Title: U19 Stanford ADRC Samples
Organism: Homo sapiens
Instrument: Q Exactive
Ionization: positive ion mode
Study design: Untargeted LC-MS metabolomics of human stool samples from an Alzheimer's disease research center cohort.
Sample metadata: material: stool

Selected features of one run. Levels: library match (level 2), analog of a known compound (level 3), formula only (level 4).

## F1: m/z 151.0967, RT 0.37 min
56.050 | 17
57.034 | 100 (C3H5O+)
58.037 | 3
59.050 | 14 (C3H7O+)
59.073 | 2
61.011 | 5
61.029 | 3
69.034 | 2
73.029 | 3
75.044 | 58 (C3H7O2+)
76.048 | 2
82.014 | 3
87.044 | 4
91.039 | 2
100.024 | 5
102.055 | 5
104.053 | 13
105.056 | 2
106.049 | 2
110.009 | 4
128.020 | 10
133.032 | 12
What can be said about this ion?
C6H15O4+; most likely C6H14O4 as [M+H]+. No structure assigned.

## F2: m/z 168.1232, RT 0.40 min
57.034 | 68 (C3H5O+)
59.050 | 7 (C3H7O+)
61.029 | 3
73.029 | 5 (C3H5O2+)
75.044 | 85 (C3H7O2+)
76.048 | 3
89.060 | 100 (C4H9O2+)
90.063 | 5
91.039 | 9 (C3H7O3+)
95.060 | 8
107.070 | 5 (C4H11O3+)
115.076 | 6 (C6H11O2+)
125.071 | 4
128.020 | 5
133.086 | 38 (C6H13O3+)
140.071 | 4
146.030 | 3
150.055 | 8
150.092 | 5
151.097 | 62 (C6H15O4+)
152.071 | 7
152.100 | 5
Best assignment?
C6H18NO4+; most likely C6H14O4 as [M+NH4]+. No structure assigned.

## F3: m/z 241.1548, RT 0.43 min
58.066 | 3 (C3H8N+)
67.055 | 2 (C5H7+)
70.065 | 5 (C4H8N+)
72.081 | 5 (C4H10N+)
81.034 | 3 (C5H5O+)
84.081 | 9 (C5H10N+)
85.065 | 7 (C5H9O+)
87.044 | 2 (C4H7O2+)
110.060 | 13 (C6H8NO+)
111.044 | 3 (C6H7O2+)
164.071 | 2 (C9H10NO2+)
180.102 | 3 (C10H14NO2+)
181.134 | 3 (C10H17N2O+)
194.118 | 5 (C11H16NO2+)
196.097 | 4 (C10H14NO3+)
200.077 | 3
210.088 | 5
223.108 | 4
223.144 | 3 (C12H19N2O2+)
224.092 | 5
224.128 | 2 (C12H18NO3+)
241.155 | 100 (C12H21N2O3+ precursor)
Identity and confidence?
Best ion formula, uncertain: C12H21N2O3+.

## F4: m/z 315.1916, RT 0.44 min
70.065 | 10 (C4H8N+)
72.081 | 4 (C4H10N+)
84.045 | 4 (C4H6NO+)
84.081 | 13 (C5H10N+)
86.097 | 6 (C5H12N+)
101.071 | 4 (C4H9N2O+)
116.071 | 9 (C5H10NO2+)
129.103 | 4 (C6H13N2O+)
130.050 | 7 (C5H8NO3+)
130.087 | 4 (C6H12NO2+)
143.032 | 4
143.118 | 4 (C7H15N2O+)
147.077 | 8 (C5H11N2O3+)
149.060 | 8 (C9H9O2+)
180.102 | 4 (C10H14NO2+)
196.095 | 4
199.108 | 5 (C9H15N2O3+)
245.113 | 4 (C10H17N2O5+)
250.108 | 4
255.170 | 23 (C13H23N2O3+)
297.181 | 5 (C15H25N2O4+)
315.192 | 100 (C15H27N2O5+ precursor)
Best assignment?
C15H27N2O5+; most likely C15H26N2O5 as [M+H]+. No structure assigned.

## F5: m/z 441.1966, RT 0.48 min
59.050 | 10 (C3H7O+)
70.066 | 9
81.034 | 14 (C5H5O+)
84.081 | 9
85.029 | 45 (C4H5O2+)
86.097 | 6
87.044 | 20 (C4H7O2+)
97.029 | 44 (C5H5O2+)
99.044 | 9 (C5H7O2+)
101.060 | 25 (C5H9O2+)
103.039 | 9 (C4H7O3+)
113.060 | 45 (C6H9O2+)
116.071 | 9
117.055 | 6 (C5H9O3+)
127.039 | 9 (C6H7O3+)
136.076 | 8
143.071 | 100 (C7H11O3+)
155.070 | 9 (C8H11O3+)
161.081 | 6 (C7H13O4+)
167.070 | 5 (C9H11O3+)
185.081 | 24 (C9H13O4+)
203.092 | 8 (C9H15O5+)
What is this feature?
Ion formula C18H33O12+; adduct and structure open.

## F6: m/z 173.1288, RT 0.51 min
72.045 | 5 (C3H6NO+)
72.081 | 21 (C4H10N+)
81.070 | 3
86.097 | 8 (C5H12N+)
87.044 | 6 (C4H7O2+)
97.065 | 5 (C6H9O+)
99.044 | 4 (C5H7O2+)
111.044 | 3
111.081 | 5 (C7H11O+)
113.108 | 5 (C6H13N2+)
114.055 | 3
114.092 | 100 (C6H12NO+)
115.076 | 4
115.095 | 7
116.071 | 6 (C5H10NO2+)
128.071 | 5 (C6H10NO2+)
128.107 | 6 (C7H14NO+)
131.118 | 54 (C6H15N2O+)
132.122 | 4
139.076 | 7
156.048 | 5
173.129 | 13 (C8H17N2O2+ precursor)
What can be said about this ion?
Ion formula C8H17N2O2+; adduct and structure open. Likely class: Carboxylic acids and derivatives. May be an in-source fragment.

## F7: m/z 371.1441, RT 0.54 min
70.065 | 30 (C4H8N+)
72.081 | 8 (C4H10N+)
84.044 | 12 (C4H6NO+)
84.081 | 15 (C5H10N+)
85.029 | 9 (C4H5O2+)
97.029 | 43 (C5H5O2+)
111.044 | 13 (C6H7O2+)
113.060 | 12 (C6H9O2+)
116.071 | 53 (C5H10NO2+)
120.081 | 30 (C8H10N+)
127.039 | 10 (C6H7O3+)
128.071 | 15 (C6H10NO2+)
164.071 | 11 (C9H10NO2+)
166.086 | 39 (C9H12NO2+)
192.066 | 51 (C10H10NO3+)
209.092 | 12 (C10H13N2O3+)
220.061 | 7 (C11H10NO4+)
227.103 | 100 (C10H15N2O4+)
228.106 | 10
229.118 | 11 (C10H17N2O4+)
335.123 | 16
353.135 | 7 (C16H21N2O7+)
Best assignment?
Ion formula C16H23N2O8+; adduct and structure open. Likely class: Carboxylic acids and derivatives.

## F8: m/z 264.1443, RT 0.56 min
84.081 | 9 (C5H10N+)
86.097 | 23 (C5H12N+)
88.039 | 6 (C3H6NO2+)
111.044 | 34 (C6H7O2+)
122.072 | 36
131.058 | 14
132.102 | 6 (C6H14NO2+)
136.076 | 9 (C8H10NO+)
137.060 | 8 (C8H9O2+)
144.048 | 10
155.082 | 6
176.016 | 6
182.118 | 15 (C10H16NO2+)
200.129 | 100 (C10H18NO3+)
201.132 | 11
218.093 | 10
218.139 | 22 (C10H20NO4+)
228.123 | 46 (C11H18NO4+)
229.127 | 7
246.134 | 85 (C11H20NO5+)
247.108 | 7
247.137 | 10
What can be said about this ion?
C11H22NO6+; most likely C11H21NO6 as [M+H]+. No structure assigned. Likely class: Carboxylic acids and derivatives.
Chance of each structure for C11H21NO6 [M+H]+: CC(C)CC(NCC(=O)C(O)C(O)CO)C(=O)O, p=0.19; CC(C)CC(NCC1(O)OCC(O)C1O)C(=O)O (in silico), p=0.06; none of these, p=0.75

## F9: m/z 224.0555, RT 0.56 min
60.081 | 12
84.081 | 4
93.070 | 2
119.049 | 3
123.044 | 5 (C7H7O2+)
132.081 | 2
134.060 | 2
134.097 | 3
147.044 | 4
149.108 | 7
162.055 | 100 (C9H8NO2+)
163.058 | 10
165.055 | 12 (C9H9O3+)
178.087 | 5
179.118 | 9
Annotation?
C10H10NO5+; most likely C10H9NO5 as [M+H]+. No structure assigned.
Chance of each structure for C10H9NO5 [M+H]+: 2,3-dihydro-3,5-dihydroxy-2-oxo-3-indoleacetic acid, O=C(O)CC1(O)C(=O)Nc2ccc(O)cc21, p=0.40; CC1(OC(=O)O)CC2=CC(=O)C(=O)C=C2N1, p=0.05; 4,6-dihydroxy-2-oxo-1,3-dihydroquinoline-4-carboxylic acid, O=C1CC(O)(C(=O)O)c2cc(O)ccc2N1, p=0.04; none of these, p=0.51

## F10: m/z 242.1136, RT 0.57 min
70.066 | 7 (C4H8N+)
74.060 | 10 (C3H8NO+)
84.045 | 3
84.081 | 5 (C5H10N+)
86.097 | 3
95.060 | 3
121.065 | 3
127.051 | 6 (C5H7N2O2+)
141.066 | 2
161.108 | 3
164.082 | 27 (C8H10N3O+)
165.085 | 3
184.134 | 3
196.109 | 7 (C9H14N3O2+)
197.129 | 5
210.088 | 91 (C9H12N3O3+)
211.091 | 8
214.119 | 25 (C9H16N3O3+)
215.123 | 3
224.093 | 4
225.124 | 3
242.114 | 100 (C10H16N3O4+ precursor)
Annotation?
C10H16N3O4+; most likely C10H15N3O4 as [M+H]+. No structure assigned.
Chance of each structure for C10H15N3O4 [M+H]+: COCCC(=O)NC(Cc1cnc[nH]1)C(=O)O, p=0.34; 2-imino-3-methylene-5-(carboxy-threoninyl)pyrrolidine, C=C1CC(C(=O)NC(C(=O)O)C(C)O)NC1=N, p=0.04; none of these, p=0.62

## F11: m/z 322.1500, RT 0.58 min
69.070 | 4 (C5H9+)
70.065 | 4 (C4H8N+)
84.081 | 8 (C5H10N+)
86.097 | 38 (C5H12N+)
96.044 | 6 (C5H6NO+)
98.097 | 7 (C6H12N+)
111.044 | 16 (C6H7O2+)
128.107 | 9 (C7H14NO+)
132.102 | 4
164.107 | 8 (C10H14NO+)
172.061 | 7 (C7H10NO4+)
210.113 | 11 (C11H16NO3+)
240.123 | 25 (C12H18NO4+)
258.134 | 100 (C12H20NO5+)
259.137 | 15
276.144 | 48 (C12H22NO6+)
277.148 | 7
286.129 | 70 (C13H20NO6+)
287.132 | 10
304.139 | 79 (C13H22NO7+)
305.142 | 12
322.150 | 22 (C13H24NO8+ precursor)
Identity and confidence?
C13H24NO8+; most likely C13H23NO8 as [M+H]+. No structure assigned. Likely class: Carboxylic acids and derivatives.

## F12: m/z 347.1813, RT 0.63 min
84.081 | 5 (C5H10N+)
86.097 | 35 (C5H12N+)
88.039 | 4 (C3H6NO2+)
105.070 | 5 (C8H9+)
116.071 | 7 (C5H10NO2+)
120.066 | 11 (C4H10NO3+)
141.103 | 8 (C7H13N2O+)
150.092 | 13 (C9H12NO+)
156.102 | 5 (C8H14NO2+)
168.102 | 4 (C9H14NO2+)
183.113 | 8 (C9H15N2O2+)
184.097 | 4 (C9H14NO3+)
186.113 | 35 (C9H16NO3+)
201.124 | 100 (C9H17N2O3+)
204.123 | 7 (C9H18NO4+)
215.139 | 7 (C10H19N2O3+)
229.118 | 12 (C10H17N2O4+)
293.150 | 25 (C15H21N2O4+)
294.153 | 4
311.160 | 13 (C15H23N2O5+)
329.171 | 6 (C15H25N2O6+)
330.165 | 7
What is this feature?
C15H27N2O7+; most likely C15H26N2O7 as [M+H]+. No structure assigned.

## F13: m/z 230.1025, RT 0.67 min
70.065 | 100 (C4H8N+)
71.069 | 7
84.045 | 3
84.081 | 4 (C5H10N+)
86.097 | 3
87.044 | 11 (C4H7O2+)
98.060 | 4
112.076 | 2
126.055 | 5 (C6H8NO2+)
129.103 | 5
130.087 | 2
144.066 | 3
152.071 | 7 (C8H10NO2+)
167.071 | 2
170.081 | 9 (C8H12NO3+)
183.150 | 3
184.043 | 4
184.134 | 2
185.092 | 2
188.092 | 2
212.092 | 14 (C10H14NO4+)
230.102 | 27 (C10H16NO5+ precursor)
Annotation?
C10H16NO5+; most likely C10H15NO5 as [M+H]+. No structure assigned. Likely class: Carboxylic acids and derivatives.

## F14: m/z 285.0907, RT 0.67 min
56.050 | 100 (C3H6N+)
57.053 | 3
88.022 | 3
102.055 | 3
134.027 | 3
154.032 | 4
180.048 | 4 (C9H10NOS+)
184.043 | 5 (C8H10NO2S+)
222.059 | 3
239.085 | 15 (C11H15N2O2S+)
243.080 | 3
285.091 | 15 (C12H17N2O4S+ precursor)
Identity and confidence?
C12H17N2O4S+; most likely C12H16N2O4S as [M+H]+. No structure assigned. Likely class: Carboxylic acids and derivatives.
Chance of each structure for C12H16N2O4S [M+H]+: CC(=O)Nc1ccc(O)c(SCCC(N)C(=O)O)c1 (in silico), p=0.22; none of these, p=0.78

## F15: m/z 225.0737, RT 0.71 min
60.081 | 2
93.070 | 2
108.045 | 5
116.071 | 2
121.029 | 9 (C7H5O2+)
123.044 | 2
162.055 | 2
165.055 | 100 (C9H9O3+)
166.058 | 15
180.066 | 3
225.074 | 27 (C9H14NaO5+ precursor)
What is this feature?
Ion formula C9H14NaO5+; adduct and structure open. This ion alone may not settle the call.

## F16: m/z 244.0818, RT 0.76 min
70.066 | 7 (C4H8N+)
84.045 | 16 (C4H6NO+)
84.081 | 8 (C5H10N+)
86.097 | 39
95.049 | 5 (C6H7O+)
98.097 | 16 (C6H12N+)
100.076 | 5 (C5H10NO+)
100.112 | 6
108.045 | 19 (C6H6NO+)
109.065 | 5 (C7H9O+)
114.055 | 6 (C5H8NO2+)
116.071 | 5 (C5H10NO2+)
122.060 | 14 (C7H8NO+)
123.044 | 32 (C7H7O2+)
126.055 | 11 (C6H8NO2+)
132.102 | 23
152.071 | 32 (C8H10NO2+)
180.066 | 100 (C9H10NO3+)
181.069 | 8
197.129 | 9
198.077 | 17 (C9H12NO4+)
226.071 | 10 (C10H12NO5+)
Best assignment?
C10H14NO6+; most likely C10H13NO6 as [M+H]+. No structure assigned. Likely class: Carboxylic acids and derivatives.
Chance of each structure for C10H13NO6 [M+H]+: 2-(2,6-dioxopiperidin-1-yl)pentanedioic acid, O=C(O)CCC(C(=O)O)N1C(=O)CCCC1=O, p=0.09; Cc1cc(O)n(C(CCC(=O)O)C(=O)O)c1O (in silico), p=0.04; none of these, p=0.87

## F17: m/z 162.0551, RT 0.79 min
59.050 | 4
69.034 | 1 (C4H5O+)
73.029 | 1 (C3H5O2+)
75.044 | 1
83.049 | 1
84.960 | 4
85.029 | 3 (C4H5O2+)
85.065 | 2
87.044 | 1
97.028 | 1 (C5H5O2+)
105.034 | 3 (C7H5O+)
116.050 | 1 (C8H6N+)
116.053 | 2
117.055 | 2
117.980 | 1
127.076 | 3
134.061 | 3 (C8H8NO+)
134.082 | 2
144.045 | 13 (C9H6NO+)
144.066 | 2
145.048 | 2
162.055 | 100 (C9H8NO2+ precursor)
Best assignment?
Ion formula C9H8NO2+; adduct and structure open.

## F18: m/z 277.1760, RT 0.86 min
70.065 | 3 (C4H8N+)
72.081 | 3
81.034 | 2 (C5H5O+)
82.065 | 4 (C5H8N+)
88.076 | 7 (C4H10NO+)
100.076 | 74 (C5H10NO+)
101.079 | 5
116.071 | 6
118.087 | 100 (C5H12NO2+)
119.090 | 5
128.071 | 5 (C6H10NO2+)
136.076 | 4
231.171 | 2 (C11H23N2O3+)
232.095 | 8
259.165 | 9 (C12H23N2O4+)
277.176 | 38 (C12H25N2O5+ precursor)
What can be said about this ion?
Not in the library, but it fragments like 2-Amino-4-ethoxy-3-hydroxybutanoic acid (CCOCC(O)C(N)C(=O)O) offset by +113.0841 = +C6H11NO. That gives C12H24N2O5 ([M+H]+). The formula is firmer than the structure.

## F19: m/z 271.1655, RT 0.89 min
70.065 | 13 (C4H8N+)
72.081 | 15 (C4H10N+)
84.081 | 17 (C5H10N+)
86.097 | 11 (C5H12N+)
87.044 | 24 (C4H7O2+)
99.044 | 6 (C5H7O2+)
103.039 | 14 (C4H7O3+)
115.039 | 10 (C5H7O3+)
116.071 | 28 (C5H10NO2+)
124.076 | 12 (C7H10NO+)
129.103 | 10 (C6H13N2O+)
130.087 | 8 (C6H12NO2+)
131.070 | 7 (C6H11O3+)
139.039 | 14 (C7H7O3+)
183.150 | 10 (C10H19N2O+)
211.145 | 35 (C11H19N2O2+)
212.037 | 8
229.110 | 8
235.144 | 46 (C13H19N2O2+)
253.155 | 100 (C13H21N2O3+)
254.158 | 13
271.165 | 30 (C13H23N2O4+ precursor)
What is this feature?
C13H23N2O4+; most likely C13H22N2O4 as [M+H]+. No structure assigned.

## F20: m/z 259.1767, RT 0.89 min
60.056 | 4
70.065 | 14 (C4H8N+)
72.081 | 2 (C4H10N+)
84.081 | 2
85.065 | 2 (C5H9O+ (*C(=O)CCCC))
86.097 | 3 (C5H12N+)
112.087 | 6 (C5H10N3+)
113.071 | 5 (C5H9N2O+)
114.103 | 4 (C5H12N3+)
115.087 | 12 (C5H11N2O+)
116.071 | 12 (C5H10NO2+)
130.098 | 3 (C5H12N3O+)
156.138 | 2 (C9H18NO+)
158.093 | 31 (C6H12N3O2+ (*C(CCCNC(=N)N)C(=O)O))
159.096 | 2
175.119 | 21 (C6H15N4O2+ (*NC(CCCNC(=N)N)C(=O)O))
199.145 | 8 (C10H19N2O2+)
200.129 | 16 (C10H18NO3+ (*CCCC(NC(=O)CCCC)C(=O)O))
241.166 | 3 (C11H21N4O2+)
242.150 | 17 (C11H20N3O3+)
243.154 | 2
259.177 | 100 (C11H23N4O3+ precursor)
Which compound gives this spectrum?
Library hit: Arg-C5:0; C11H22N4O3; [M+H]+; NC(=N)NCCCC(NC(=O)CCCC)C(=O)O.

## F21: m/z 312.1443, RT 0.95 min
70.065 | 24 (C4H8N+)
84.081 | 13 (C5H10N+)
91.054 | 10 (C7H7+)
99.044 | 10 (C5H7O2+)
110.072 | 7
120.081 | 28 (C8H10N+)
130.066 | 12 (C9H8N+)
132.081 | 15 (C9H10N+)
134.097 | 10 (C9H12N+)
145.073 | 16
151.040 | 10 (C8H7O3+)
166.087 | 8 (C9H12NO2+)
169.134 | 15
174.092 | 8 (C11H12NO+)
179.130 | 8
197.068 | 10
248.128 | 53 (C14H18NO3+)
249.132 | 14
276.123 | 74 (C15H18NO4+)
277.127 | 11
294.134 | 100 (C15H20NO5+)
295.138 | 16
What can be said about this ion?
C15H22NO6+; most likely C15H21NO6 as [M+H]+. No structure assigned.
Chance of each structure for C15H21NO6 [M+H]+: CC1OC(O)(CNC(Cc2ccccc2)C(=O)O)C(O)C1O (in silico), p=0.13; none of these, p=0.87

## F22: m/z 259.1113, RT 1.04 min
70.065 | 8 (C4H8N+)
72.081 | 40 (C4H10N+)
84.045 | 15 (C4H6NO+)
86.097 | 39 (C5H12N+)
89.060 | 6
110.060 | 5 (C6H8NO+)
128.071 | 12 (C6H10NO2+)
129.066 | 7 (C5H9N2O2+)
130.050 | 6 (C5H8NO3+)
132.102 | 26 (C6H14NO2+)
154.032 | 50 (C7H8NOS+)
167.082 | 12 (C8H11N2O2+)
195.077 | 9 (C9H11N2O3+)
196.043 | 11 (C9H10NO2S+)
198.113 | 6 (C10H16NO3+)
200.128 | 4 (C10H18NO3+)
214.054 | 100 (C9H12NO3S+)
215.057 | 10
224.092 | 5
240.160 | 14
242.175 | 6
244.119 | 4
What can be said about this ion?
Ion formula C11H19N2O3S+; adduct and structure open.

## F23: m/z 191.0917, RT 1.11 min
81.034 | 3
81.070 | 16 (C6H9+)
93.070 | 5 (C7H9+)
105.963 | 3
109.065 | 27 (C7H9O+)
111.044 | 5 (C6H7O2+)
119.049 | 3
119.069 | 3
127.076 | 12 (C7H11O2+)
128.019 | 3
131.086 | 3
133.065 | 5
133.102 | 5
137.060 | 100 (C8H9O2+)
138.063 | 9
146.060 | 8
147.064 | 5
148.067 | 3
148.112 | 9
155.070 | 18 (C8H11O3+)
173.081 | 12 (C8H13O4+)
174.067 | 11
Identity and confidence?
C8H15O5+; most likely C8H14O5 as [M+H]+. No structure assigned.

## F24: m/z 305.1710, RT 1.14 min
70.065 | 4 (C4H8N+)
72.081 | 4 (C4H10N+)
82.065 | 5 (C5H8N+)
84.081 | 11 (C5H10N+)
86.097 | 25 (C5H12N+)
100.076 | 100 (C5H10NO+)
101.079 | 4
116.071 | 13 (C5H10NO2+)
128.071 | 5 (C6H10NO2+)
130.087 | 5 (C6H12NO2+)
132.102 | 19 (C6H14NO2+)
146.081 | 77 (C6H12NO3+)
147.085 | 5
158.118 | 5 (C8H16NO2+)
173.056 | 5 (C6H9N2O4+)
211.145 | 8 (C11H19N2O2+)
215.139 | 6 (C10H19N2O3+)
241.155 | 4 (C12H21N2O3+)
259.166 | 30 (C12H23N2O4+)
260.170 | 4
287.161 | 9 (C13H23N2O5+)
305.171 | 16 (C13H25N2O6+ precursor)
What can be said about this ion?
C13H25N2O6+; most likely C13H24N2O6 as [M+H]+. No structure assigned. Likely class: Carboxylic acids and derivatives.
Chance of each structure for C13H24N2O6 [M+H]+: CCC(C)C(NC(=O)C(NC(C)C(=O)O)C(C)O)C(=O)O (in silico), p=0.05; CCC(C)C(NC(=O)C(C)NC(C(=O)O)C(C)O)C(=O)O (in silico), p=0.05; none of these, p=0.90

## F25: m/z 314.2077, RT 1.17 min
70.065 | 3 (C4H8N+)
71.086 | 1
72.081 | 2 (C4H10N+)
81.034 | 2
83.061 | 2 (C4H7N2+)
84.081 | 3 (C5H10N+)
86.096 | 3 (C5H12N+)
87.044 | 3
95.060 | 7 (C5H7N2+)
105.034 | 2
110.072 | 39 (C5H8N3+)
112.087 | 6 (C5H10N3+)
116.071 | 2 (C5H10NO2+)
141.128 | 1 (C9H17O+)
149.060 | 13
156.077 | 14 (C6H10N3O2+)
194.068 | 2
253.191 | 2 (C14H25N2O2+)
268.202 | 25 (C14H26N3O2+)
269.206 | 4
270.218 | 3 (C14H28N3O2+)
314.208 | 100 (C15H28N3O4+ precursor)
Identity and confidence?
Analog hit: a known compound | CCCCCCCCC(=O)NC(Cc1c[nH]cn1)C(=O)O | [M+H]+ | delta +18.0106 | +H2O. Ion formula C15H28N3O4+. The link is tentative.
